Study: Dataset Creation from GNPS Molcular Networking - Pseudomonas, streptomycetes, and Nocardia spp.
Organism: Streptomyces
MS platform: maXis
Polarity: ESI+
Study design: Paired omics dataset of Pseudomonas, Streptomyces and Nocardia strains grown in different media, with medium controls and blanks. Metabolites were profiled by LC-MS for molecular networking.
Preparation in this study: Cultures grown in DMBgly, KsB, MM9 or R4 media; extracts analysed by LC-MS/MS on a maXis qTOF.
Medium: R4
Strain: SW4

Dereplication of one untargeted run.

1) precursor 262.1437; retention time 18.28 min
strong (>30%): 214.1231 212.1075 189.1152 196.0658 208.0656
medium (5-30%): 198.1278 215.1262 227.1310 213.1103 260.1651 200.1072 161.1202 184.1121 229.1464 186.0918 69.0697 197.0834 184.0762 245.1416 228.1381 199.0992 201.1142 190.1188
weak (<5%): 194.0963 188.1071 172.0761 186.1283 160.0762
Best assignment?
C15H20NO3+; most likely C15H19NO3 as [M+H]+. No structure assigned. Estimated probability 0.97.
Peaks: 69.0697 C5H9+ | 160.0762 C10H10NO+ | 161.1202 C11H15N+• | 172.0761 C11H10NO+ (loss of C4H10O2) | 184.0762 C12H10NO+ (loss of C3H10O2) | 184.1121 C13H14N+ (loss of C2H6O3) | 186.0918 C12H12NO+ (loss of C3H8O2) | 186.1283 C13H16N+ (loss of C2H4O3) | 188.1071 C12H14NO+ (loss of C3H6O2) | 189.1152 C12H15NO+• | 194.0963 C14H12N+ (loss of CH8O3) | 198.1278 C14H16N+ (loss of CH2O2 + H2O) | 200.1072 C13H14NO+ (loss of C2H6O2) | 212.1075 C14H14NO+ (loss of CH6O2) | 214.1231 C14H16NO+ (loss of CH4O2) | 227.1310 C15H17NO+•

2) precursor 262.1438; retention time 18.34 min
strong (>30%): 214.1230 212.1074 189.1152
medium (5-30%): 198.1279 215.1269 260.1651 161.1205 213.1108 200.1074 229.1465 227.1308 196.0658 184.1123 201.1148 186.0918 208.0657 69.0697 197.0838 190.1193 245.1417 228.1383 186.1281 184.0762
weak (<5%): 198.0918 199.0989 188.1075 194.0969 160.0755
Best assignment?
C15H20NO3+; most likely C15H19NO3 as [M+H]+. No structure assigned. Estimated probability 0.97.
Peaks: 69.0697 C5H9+ | 160.0755 C10H10NO+ | 161.1205 C11H15N+• | 184.0762 C12H10NO+ (loss of C3H10O2) | 184.1123 C13H14N+ (loss of C2H6O3) | 186.0918 C12H12NO+ (loss of C3H8O2) | 186.1281 C13H16N+ (loss of C2H4O3) | 188.1075 C12H14NO+ (loss of C3H6O2) | 189.1152 C12H15NO+• | 194.0969 C14H12N+ (loss of CH8O3) | 198.0918 C13H12NO+ (loss of C2H8O2) | 198.1279 C14H16N+ (loss of CH2O2 + H2O) | 200.1074 C13H14NO+ (loss of C2H6O2) | 212.1074 C14H14NO+ (loss of CH6O2) | 214.1230 C14H16NO+ (loss of CH4O2) | 227.1308 C15H17NO+•

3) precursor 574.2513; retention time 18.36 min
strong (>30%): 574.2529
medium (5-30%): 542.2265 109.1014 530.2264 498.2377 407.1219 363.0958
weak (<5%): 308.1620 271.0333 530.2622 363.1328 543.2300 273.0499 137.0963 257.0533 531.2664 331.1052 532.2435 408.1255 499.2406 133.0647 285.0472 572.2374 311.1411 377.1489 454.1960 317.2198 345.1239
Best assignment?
C30H37N3NaO7+; most likely C30H37N3O7 as [M+Na]+. No structure assigned. Estimated probability 0.98.
Peaks: 109.1014 C8H13+ | 133.0647 C9H9O+ | 137.0963 C9H13O+ | 257.0533 C11H10N2NaO4+ | 271.0333 C11H8N2NaO5+ | 311.1411 C21H20NaO+ | 317.2198 C17H30N2NaO2+ | 331.1052 C18H16N2NaO3+ | 345.1239 C21H17N2O3+ | 363.0958 C18H16N2NaO5+ | 363.1328 C19H20N2NaO4+ | 407.1219 C20H20N2NaO6+ | 454.1960 C22H29N3NaO6+ | 530.2264 C28H33N3NaO6+ (loss of C2H4O) | 530.2622 C29H37N3NaO5+ (loss of CO2) | 532.2435 C28H35N3NaO6+ (loss of C2H2O) | 542.2265 C29H33N3NaO6+ (loss of CH4O) | 574.2529 C30H37N3NaO7+ (precursor)

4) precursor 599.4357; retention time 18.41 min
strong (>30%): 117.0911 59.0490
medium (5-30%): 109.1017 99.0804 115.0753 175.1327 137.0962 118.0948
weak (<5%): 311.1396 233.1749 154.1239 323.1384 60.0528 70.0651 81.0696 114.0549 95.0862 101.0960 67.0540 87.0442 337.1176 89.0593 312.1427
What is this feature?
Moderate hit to PPG (10), CC(O)COC(C)COC(C)COC(C)COC(C)COC(C)COC(C)COC(C)COC(C)COC(C)CO; C30H62O11 as [M+H]+. The formula is firmer than the structure. (Organooxygen compounds).
Peaks: 59.0490 C3H7O+ | 99.0804 C6H11O+ | 101.0960 C6H13O+ | 115.0753 C6H11O2+ | 117.0911 C6H13O2+ | 175.1327 C9H19O3+ | 233.1749 C12H25O4+

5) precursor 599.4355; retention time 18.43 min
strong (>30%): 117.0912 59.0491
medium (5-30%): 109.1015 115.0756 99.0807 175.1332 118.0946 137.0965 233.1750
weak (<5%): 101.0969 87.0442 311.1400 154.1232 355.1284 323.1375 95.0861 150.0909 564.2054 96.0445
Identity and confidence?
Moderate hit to PPG (10), CC(O)COC(C)COC(C)COC(C)COC(C)COC(C)COC(C)COC(C)COC(C)COC(C)CO; C30H62O11 as [M+H]+. The formula is firmer than the structure.
Peaks: 59.0491 C3H7O+ | 99.0807 C6H11O+ | 101.0969 C6H13O+ | 115.0756 C6H11O2+ | 117.0912 C6H13O2+ | 175.1332 C9H19O3+ | 233.1750 C12H25O4+

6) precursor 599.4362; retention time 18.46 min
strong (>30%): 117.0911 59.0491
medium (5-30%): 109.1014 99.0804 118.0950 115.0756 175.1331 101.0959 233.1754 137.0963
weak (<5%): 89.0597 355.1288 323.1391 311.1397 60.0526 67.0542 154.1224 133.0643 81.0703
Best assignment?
Level 3: C30H62O11 | [M+H]+ | PPG (10) or isomer | CC(O)COC(C)COC(C)COC(C)COC(C)COC(C)COC(C)COC(C)COC(C)COC(C)CO. Class: Organooxygen compounds.
Peaks: 59.0491 C3H7O+ | 99.0804 C6H11O+ | 101.0959 C6H13O+ | 115.0756 C6H11O2+ | 117.0911 C6H13O2+ | 175.1331 C9H19O3+ | 233.1754 C12H25O4+

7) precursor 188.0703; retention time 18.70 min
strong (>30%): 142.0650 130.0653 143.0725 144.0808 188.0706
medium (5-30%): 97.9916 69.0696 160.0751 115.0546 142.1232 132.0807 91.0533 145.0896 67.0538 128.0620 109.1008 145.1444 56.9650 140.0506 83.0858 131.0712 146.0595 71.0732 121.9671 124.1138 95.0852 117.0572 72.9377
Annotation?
Composition C11H10NO2+; not identified further. Estimated probability 0.99.
Peaks: 67.0538 C5H7+ | 115.0546 C9H7+ (loss of C2H3NO2) | 128.0620 C10H8+• | 130.0653 C9H8N+ (loss of C2H2O2) | 132.0807 C9H10N+ (loss of C2O2) | 140.0506 C10H6N+ (loss of CH4O2) | 142.0650 C10H8N+ (loss of CH2O2) | 143.0725 C10H9N+• | 144.0808 C10H10N+ (loss of CO2) | 146.0595 C9H8NO+ (loss of C2H2O) | 160.0751 C10H10NO+ (loss of CO) | 188.0706 C11H10NO2+ (precursor)

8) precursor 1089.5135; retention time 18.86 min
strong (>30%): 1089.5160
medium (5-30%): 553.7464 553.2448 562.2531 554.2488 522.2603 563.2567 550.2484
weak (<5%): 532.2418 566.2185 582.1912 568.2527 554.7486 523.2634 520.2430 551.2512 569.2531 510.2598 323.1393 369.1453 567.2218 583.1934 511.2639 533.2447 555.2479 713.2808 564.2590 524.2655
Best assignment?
Not annotated.

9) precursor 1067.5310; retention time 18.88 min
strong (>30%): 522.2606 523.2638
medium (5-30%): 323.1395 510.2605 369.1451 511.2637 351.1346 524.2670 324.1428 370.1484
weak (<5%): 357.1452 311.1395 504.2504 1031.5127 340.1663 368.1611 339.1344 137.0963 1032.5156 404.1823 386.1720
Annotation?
No annotation.

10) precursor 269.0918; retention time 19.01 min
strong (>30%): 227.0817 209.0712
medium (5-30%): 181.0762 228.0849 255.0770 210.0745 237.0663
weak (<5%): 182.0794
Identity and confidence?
Composition C15H13N2O3+; not identified further. Class: Harmala alkaloids. Estimated probability 1.00.
Peaks: 181.0762 C12H9N2+ (loss of C3H4O3) | 209.0712 C13H9N2O+ (loss of C2H4O2) | 227.0817 C13H11N2O2+ (loss of C2H2O) | 237.0663 C14H9N2O2+ (loss of CH4O) | 255.0770 C14H11N2O3+ (loss of CH2)

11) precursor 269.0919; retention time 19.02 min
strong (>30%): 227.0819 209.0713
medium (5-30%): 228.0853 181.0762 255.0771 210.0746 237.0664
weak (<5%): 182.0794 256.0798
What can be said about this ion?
C15H13N2O3+; most likely C15H12N2O3 as [M+H]+. No structure assigned. Estimated probability 1.00.
Peaks: 181.0762 C12H9N2+ (loss of C3H4O3) | 209.0713 C13H9N2O+ (loss of C2H4O2) | 227.0819 C13H11N2O2+ (loss of C2H2O) | 237.0664 C14H9N2O2+ (loss of CH4O) | 255.0771 C14H11N2O3+ (loss of CH2)
Candidates for C15H12N2O3 [M+H]+, with the chance of each: COC(=O)c1cc2c([nH]c3ccccc32)c(C(C)=O)n1 0.14 | COC(=O)c1cc2c([nH]c3ccccc32)c(C=CO)n1 (in silico) 0.09 | COC(=O)c1nc(C=O)c2[nH]c3ccccc3c2c1C 0.06 | none of these 0.71

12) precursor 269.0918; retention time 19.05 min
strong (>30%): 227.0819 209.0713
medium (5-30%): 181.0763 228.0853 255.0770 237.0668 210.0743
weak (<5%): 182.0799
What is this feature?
C15H13N2O3+; most likely C15H12N2O3 as [M+H]+. No structure assigned. Class: Harmala alkaloids. Estimated probability 1.00.
Peaks: 181.0763 C12H9N2+ (loss of C3H4O3) | 209.0713 C13H9N2O+ (loss of C2H4O2) | 227.0819 C13H11N2O2+ (loss of C2H2O) | 237.0668 C14H9N2O2+ (loss of CH4O) | 255.0770 C14H11N2O3+ (loss of CH2)
Candidates for C15H12N2O3 [M+H]+, with the chance of each: COC(=O)c1cc2c([nH]c3ccccc32)c(C(C)=O)n1 0.14 | COC(=O)c1cc2c([nH]c3ccccc32)c(C=CO)n1 (in silico) 0.09 | COC(=O)c1nc(C=O)c2[nH]c3ccccc3c2c1C 0.06 | none of these 0.71

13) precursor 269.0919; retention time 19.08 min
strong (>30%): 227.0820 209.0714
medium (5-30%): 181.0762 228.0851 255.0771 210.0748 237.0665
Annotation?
C15H13N2O3+; most likely C15H12N2O3 as [M+H]+. No structure assigned. Class: Harmala alkaloids. Estimated probability 1.00.
Peaks: 181.0762 C12H9N2+ (loss of C3H4O3) | 209.0714 C13H9N2O+ (loss of C2H4O2) | 227.0820 C13H11N2O2+ (loss of C2H2O) | 237.0665 C14H9N2O2+ (loss of CH4O) | 255.0771 C14H11N2O3+ (loss of CH2)
Candidates for C15H12N2O3 [M+H]+, with the chance of each: COC(=O)c1cc2c([nH]c3ccccc32)c(C(C)=O)n1 0.14 | COC(=O)c1cc2c([nH]c3ccccc32)c(C=CO)n1 (in silico) 0.09 | COC(=O)c1nc(C=O)c2[nH]c3ccccc3c2c1C 0.06 | none of these 0.71

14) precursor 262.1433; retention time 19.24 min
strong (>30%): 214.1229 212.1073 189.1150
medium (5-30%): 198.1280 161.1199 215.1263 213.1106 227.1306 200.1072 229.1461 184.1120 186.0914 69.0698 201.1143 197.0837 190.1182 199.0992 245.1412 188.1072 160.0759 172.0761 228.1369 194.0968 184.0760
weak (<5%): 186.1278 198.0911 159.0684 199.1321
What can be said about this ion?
C15H20NO3+; most likely C15H19NO3 as [M+H]+. No structure assigned. Estimated probability 0.97.
Peaks: 69.0698 C5H9+ | 160.0759 C10H10NO+ | 161.1199 C11H15N+• | 172.0761 C11H10NO+ (loss of C4H10O2) | 184.0760 C12H10NO+ (loss of C3H10O2) | 184.1120 C13H14N+ (loss of C2H6O3) | 186.0914 C12H12NO+ (loss of C3H8O2) | 186.1278 C13H16N+ (loss of C2H4O3) | 188.1072 C12H14NO+ (loss of C3H6O2) | 189.1150 C12H15NO+• | 194.0968 C14H12N+ (loss of CH8O3) | 198.0911 C13H12NO+ (loss of C2H8O2) | 198.1280 C14H16N+ (loss of CH2O2 + H2O) | 200.1072 C13H14NO+ (loss of C2H6O2) | 212.1073 C14H14NO+ (loss of CH6O2) | 214.1229 C14H16NO+ (loss of CH4O2) | 227.1306 C15H17NO+•

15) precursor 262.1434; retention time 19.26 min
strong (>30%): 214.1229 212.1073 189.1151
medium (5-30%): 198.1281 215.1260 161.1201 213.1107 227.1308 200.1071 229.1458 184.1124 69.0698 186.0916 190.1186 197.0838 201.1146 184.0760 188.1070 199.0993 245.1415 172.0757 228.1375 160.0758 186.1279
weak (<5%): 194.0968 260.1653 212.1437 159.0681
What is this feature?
C15H20NO3+; most likely C15H19NO3 as [M+H]+. No structure assigned. Estimated probability 0.97.
Peaks: 69.0698 C5H9+ | 160.0758 C10H10NO+ | 161.1201 C11H15N+• | 172.0757 C11H10NO+ (loss of C4H10O2) | 184.0760 C12H10NO+ (loss of C3H10O2) | 184.1124 C13H14N+ (loss of C2H6O3) | 186.0916 C12H12NO+ (loss of C3H8O2) | 186.1279 C13H16N+ (loss of C2H4O3) | 188.1070 C12H14NO+ (loss of C3H6O2) | 189.1151 C12H15NO+• | 194.0968 C14H12N+ (loss of CH8O3) | 198.1281 C14H16N+ (loss of CH2O2 + H2O) | 200.1071 C13H14NO+ (loss of C2H6O2) | 212.1073 C14H14NO+ (loss of CH6O2) | 214.1229 C14H16NO+ (loss of CH4O2) | 227.1308 C15H17NO+•

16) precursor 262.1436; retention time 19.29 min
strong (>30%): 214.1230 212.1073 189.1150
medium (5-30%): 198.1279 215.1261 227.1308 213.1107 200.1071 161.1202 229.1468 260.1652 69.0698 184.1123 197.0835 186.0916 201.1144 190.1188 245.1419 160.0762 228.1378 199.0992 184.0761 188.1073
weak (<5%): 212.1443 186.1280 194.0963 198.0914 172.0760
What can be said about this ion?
C15H20NO3+; most likely C15H19NO3 as [M+H]+. No structure assigned. Estimated probability 0.97.
Peaks: 69.0698 C5H9+ | 160.0762 C10H10NO+ | 161.1202 C11H15N+• | 172.0760 C11H10NO+ (loss of C4H10O2) | 184.0761 C12H10NO+ (loss of C3H10O2) | 184.1123 C13H14N+ (loss of C2H6O3) | 186.0916 C12H12NO+ (loss of C3H8O2) | 186.1280 C13H16N+ (loss of C2H4O3) | 188.1073 C12H14NO+ (loss of C3H6O2) | 189.1150 C12H15NO+• | 194.0963 C14H12N+ (loss of CH8O3) | 198.0914 C13H12NO+ (loss of C2H8O2) | 198.1279 C14H16N+ (loss of CH2O2 + H2O) | 200.1071 C13H14NO+ (loss of C2H6O2) | 212.1073 C14H14NO+ (loss of CH6O2) | 214.1230 C14H16NO+ (loss of CH4O2) | 227.1308 C15H17NO+•

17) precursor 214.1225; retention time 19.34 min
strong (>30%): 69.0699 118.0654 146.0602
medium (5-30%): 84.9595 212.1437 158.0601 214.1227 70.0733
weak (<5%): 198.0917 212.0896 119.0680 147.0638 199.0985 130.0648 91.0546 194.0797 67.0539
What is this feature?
Composition C14H16NO+; not identified further. Class: Indoles and derivatives. Estimated probability 1.00.
Peaks: 69.0699 C5H9+ | 118.0654 C8H8N+ (loss of C6H8O) | 146.0602 C9H8NO+ (loss of C5H8) | 158.0601 C10H8NO+ (loss of C4H8) | 198.0917 C13H12NO+ (loss of CH4) | 214.1227 C14H16NO+ (precursor)

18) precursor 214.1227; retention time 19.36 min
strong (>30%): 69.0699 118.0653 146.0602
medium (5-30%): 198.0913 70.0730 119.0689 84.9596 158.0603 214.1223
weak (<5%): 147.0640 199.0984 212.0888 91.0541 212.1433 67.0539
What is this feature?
Composition C14H16NO+; not identified further. Class: Indoles and derivatives. Estimated probability 1.00.
Peaks: 69.0699 C5H9+ | 118.0653 C8H8N+ (loss of C6H8O) | 146.0602 C9H8NO+ (loss of C5H8) | 158.0603 C10H8NO+ (loss of C4H8) | 198.0913 C13H12NO+ (loss of CH4) | 214.1223 C14H16NO+ (precursor)

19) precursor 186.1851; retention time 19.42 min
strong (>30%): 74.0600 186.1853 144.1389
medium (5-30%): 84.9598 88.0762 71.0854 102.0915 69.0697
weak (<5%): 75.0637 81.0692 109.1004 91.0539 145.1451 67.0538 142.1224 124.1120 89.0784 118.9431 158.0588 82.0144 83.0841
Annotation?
C11H24NO+; most likely C11H23NO as [M+H]+. No structure assigned. Estimated probability 0.95.
Peaks: 69.0697 C5H9+ | 71.0854 C5H11+ | 74.0600 C3H8NO+ | 88.0762 C4H10NO+ (loss of C7H14) | 102.0915 C5H12NO+ (loss of C6H12) | 144.1389 C8H18NO+ (loss of C3H6) | 186.1853 C11H24NO+ (precursor)

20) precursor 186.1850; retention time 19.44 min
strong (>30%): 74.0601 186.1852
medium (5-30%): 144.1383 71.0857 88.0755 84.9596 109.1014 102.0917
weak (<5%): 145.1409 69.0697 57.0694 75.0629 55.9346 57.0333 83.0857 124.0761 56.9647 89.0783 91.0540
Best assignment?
C11H24NO+; most likely C11H23NO as [M+H]+. No structure assigned. Estimated probability 0.95.
Peaks: 57.0694 C4H9+ | 69.0697 C5H9+ | 71.0857 C5H11+ | 74.0601 C3H8NO+ | 88.0755 C4H10NO+ (loss of C7H14) | 102.0917 C5H12NO+ (loss of C6H12) | 109.1014 C8H13+ (loss of C3H11NO) | 144.1383 C8H18NO+ (loss of C3H6) | 186.1852 C11H24NO+ (precursor)

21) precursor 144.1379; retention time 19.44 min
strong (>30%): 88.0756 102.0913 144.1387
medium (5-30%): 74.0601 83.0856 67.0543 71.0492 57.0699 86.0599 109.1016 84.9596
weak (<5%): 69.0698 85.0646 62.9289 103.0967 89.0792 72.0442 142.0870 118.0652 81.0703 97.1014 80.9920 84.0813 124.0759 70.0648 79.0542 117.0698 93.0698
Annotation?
Composition C8H18NO+; not identified further. Class: Fatty Acyls. Estimated probability 1.00. Possibly an in-source product of 19.
Peaks: 57.0699 C4H9+ (loss of C4H9NO) | 67.0543 C5H7+ (loss of C3H11NO) | 69.0698 C5H9+ (loss of C3H9NO) | 71.0492 C4H7O+ (loss of C4H11N) | 74.0601 C3H8NO+ (loss of C5H10) | 83.0856 C6H11+ (loss of C2H7NO) | 85.0646 C5H9O+ (loss of C3H9N) | 86.0599 C4H8NO+ (loss of C4H10) | 88.0756 C4H10NO+ (loss of C4H8) | 102.0913 C5H12NO+ (loss of C3H6) | 109.1016 C8H13+ (loss of H2O + NH3) | 144.1387 C8H18NO+ (precursor)

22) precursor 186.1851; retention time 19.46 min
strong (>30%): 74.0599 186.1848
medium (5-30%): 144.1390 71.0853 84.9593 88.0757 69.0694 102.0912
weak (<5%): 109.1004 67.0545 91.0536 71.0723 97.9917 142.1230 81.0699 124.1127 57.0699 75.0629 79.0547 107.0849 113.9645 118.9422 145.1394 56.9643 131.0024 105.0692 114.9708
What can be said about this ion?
C11H24NO+; most likely C11H23NO as [M+H]+. No structure assigned. Estimated probability 0.95.
Peaks: 67.0545 C5H7+ | 69.0694 C5H9+ | 71.0853 C5H11+ | 74.0599 C3H8NO+ | 88.0757 C4H10NO+ (loss of C7H14) | 102.0912 C5H12NO+ (loss of C6H12) | 109.1004 C8H13+ (loss of C3H11NO) | 144.1390 C8H18NO+ (loss of C3H6) | 186.1848 C11H24NO+ (precursor)
